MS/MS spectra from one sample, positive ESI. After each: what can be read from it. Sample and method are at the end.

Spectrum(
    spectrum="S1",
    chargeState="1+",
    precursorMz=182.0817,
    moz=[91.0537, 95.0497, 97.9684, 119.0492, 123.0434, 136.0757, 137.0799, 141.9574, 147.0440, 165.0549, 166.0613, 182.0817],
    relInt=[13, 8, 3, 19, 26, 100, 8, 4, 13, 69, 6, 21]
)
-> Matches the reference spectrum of Tyrosine. Formula C9H11NO3, ion [M+H]+, structure NC(Cc1ccc(O)cc1)C(=O)O. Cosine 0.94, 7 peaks. Observed at 0.5 min.
Fragment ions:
  91.0537 C7H7+ (C2H5NO3 lost)
  95.0497 C6H7O+ (C3H5NO2 lost)
  119.0492 C8H7O+ (CH5NO2 lost)
  123.0434 C7H7O2+ (C2H5NO lost)
  136.0757 C8H10NO+ (CH2O2 lost)
  147.0440 C9H7O2+ (H2O + NH3 lost)
  165.0549 C9H9O3+ (NH3 lost)
  182.0817 precursor

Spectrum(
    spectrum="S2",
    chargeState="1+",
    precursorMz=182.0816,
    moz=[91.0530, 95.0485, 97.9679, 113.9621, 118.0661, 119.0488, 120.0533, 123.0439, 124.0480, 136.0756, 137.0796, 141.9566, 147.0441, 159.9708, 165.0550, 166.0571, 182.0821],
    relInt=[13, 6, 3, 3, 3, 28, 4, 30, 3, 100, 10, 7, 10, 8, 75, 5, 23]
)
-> Composition C9H12NO3+; not identified further. Observed at 0.5 min.
Fragment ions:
  95.0485 C6H7O+ (C3H5NO2 lost)
  119.0488 C8H7O+ (CH5NO2 lost)
  123.0439 C7H7O2+ (C2H5NO lost)
  136.0756 C8H10NO+ (CH2O2 lost)
  147.0441 C9H7O2+ (H2O + NH3 lost)
  165.0550 C9H9O3+ (NH3 lost)
  182.0821 precursor

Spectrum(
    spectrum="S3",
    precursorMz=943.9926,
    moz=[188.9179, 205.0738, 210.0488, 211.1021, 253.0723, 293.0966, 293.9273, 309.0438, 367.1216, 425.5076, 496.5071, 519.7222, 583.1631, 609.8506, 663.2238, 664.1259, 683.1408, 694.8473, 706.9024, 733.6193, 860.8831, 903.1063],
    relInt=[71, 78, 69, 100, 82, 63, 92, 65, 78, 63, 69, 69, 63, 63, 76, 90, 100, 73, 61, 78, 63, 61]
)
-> Unassigned. Observed at 1.2 min.

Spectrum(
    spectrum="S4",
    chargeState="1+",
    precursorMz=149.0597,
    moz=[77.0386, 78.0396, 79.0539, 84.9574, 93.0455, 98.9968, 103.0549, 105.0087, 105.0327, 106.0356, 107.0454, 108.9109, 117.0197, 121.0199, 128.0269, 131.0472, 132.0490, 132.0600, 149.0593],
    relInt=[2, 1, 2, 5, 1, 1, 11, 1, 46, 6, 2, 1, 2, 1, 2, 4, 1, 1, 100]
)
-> C9H9O2+; most likely C9H8O2 as [M+H]+. No structure assigned. Observed at 1.2 min.
Fragment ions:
  79.0539 C6H7+ (C3H2O2 lost)
  103.0549 C8H7+ (CH2O2 lost)
  105.0327 C7H5O+ (C2H4O lost)
  149.0593 precursor

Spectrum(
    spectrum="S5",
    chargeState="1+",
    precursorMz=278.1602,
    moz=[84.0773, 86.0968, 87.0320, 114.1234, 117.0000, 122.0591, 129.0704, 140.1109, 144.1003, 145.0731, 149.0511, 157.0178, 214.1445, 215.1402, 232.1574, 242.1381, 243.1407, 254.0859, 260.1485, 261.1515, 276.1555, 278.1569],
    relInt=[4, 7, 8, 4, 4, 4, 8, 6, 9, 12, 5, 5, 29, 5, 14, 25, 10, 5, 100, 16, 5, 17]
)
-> C12H24NO6+; most likely C12H23NO6 as [M+H]+. No structure assigned. Observed at 1.4 min.
Fragment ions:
  86.0968 C5H12N+ (C7H12O6 lost)
  122.0591 C7H8NO+ (C5H16O5 lost)
  129.0704 C10H9+ (C2H15NO6 lost)
  242.1381 C12H20NO4+ (2 H2O lost)
  260.1485 C12H22NO5+ (H2O lost)
  278.1569 precursor

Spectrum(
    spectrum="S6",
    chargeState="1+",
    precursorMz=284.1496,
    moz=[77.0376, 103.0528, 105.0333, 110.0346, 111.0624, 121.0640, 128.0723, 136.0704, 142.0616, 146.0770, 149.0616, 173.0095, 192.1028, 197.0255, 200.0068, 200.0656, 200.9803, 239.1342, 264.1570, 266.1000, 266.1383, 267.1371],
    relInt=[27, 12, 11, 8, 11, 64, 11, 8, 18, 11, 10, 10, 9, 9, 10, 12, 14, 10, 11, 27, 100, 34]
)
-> Composition C14H22NO5+; not identified further. Observed at 1.7 min.
Fragment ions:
  77.0376 C6H5+
  105.0333 C7H5O+ (C7H17NO4 lost)
  121.0640 C8H9O+ (C6H13NO4 lost)
  266.1383 C14H20NO4+ (H2O lost)

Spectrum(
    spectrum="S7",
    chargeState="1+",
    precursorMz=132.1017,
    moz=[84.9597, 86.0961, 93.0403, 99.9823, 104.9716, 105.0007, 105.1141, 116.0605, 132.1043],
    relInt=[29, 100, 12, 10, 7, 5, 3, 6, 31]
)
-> C6H14NO2+; most likely C6H13NO2 as [M+H]+. No structure assigned. Class: Carboxylic acids and derivatives. Observed at 1.8 min.
Fragment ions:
  86.0961 C5H12N+ (CH2O2 lost)
Candidates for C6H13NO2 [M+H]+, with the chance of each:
  Isoleucine, CCC(C)C(N)C(=O)O: 15%
  Leucine, CC(C)CC(N)C(=O)O: 5%
  something else: 80%

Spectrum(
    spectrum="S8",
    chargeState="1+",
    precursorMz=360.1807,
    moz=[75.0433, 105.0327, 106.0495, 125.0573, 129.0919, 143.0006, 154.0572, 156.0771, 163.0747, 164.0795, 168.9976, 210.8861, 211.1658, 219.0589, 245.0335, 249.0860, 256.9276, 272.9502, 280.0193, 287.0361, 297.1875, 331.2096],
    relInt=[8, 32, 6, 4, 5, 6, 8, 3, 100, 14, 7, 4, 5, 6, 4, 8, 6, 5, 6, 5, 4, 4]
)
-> Composition C20H26NO5+; not identified further. Observed at 1.8 min.
Fragment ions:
  75.0433 C3H7O2+
  105.0327 C7H5O+
  106.0495 C3H8NO3+
  163.0747 C10H11O2+ (C10H15NO3 lost)

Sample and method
Sample origin: Homo sapiens
Mass spectrometer: maXis
Preparation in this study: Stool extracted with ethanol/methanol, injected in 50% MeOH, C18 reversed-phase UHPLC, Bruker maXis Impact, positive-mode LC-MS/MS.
Material: stool
Clinical group: rotavirus vaccine non-responder
Recent antibiotic use: <6 months
Extract: ethanol extraction
Data set: CMI - UVA Fecal Metabolomics 10.11.2018
Keywords: CMI, GNPS, Fecal, Metabolomics
MassIVE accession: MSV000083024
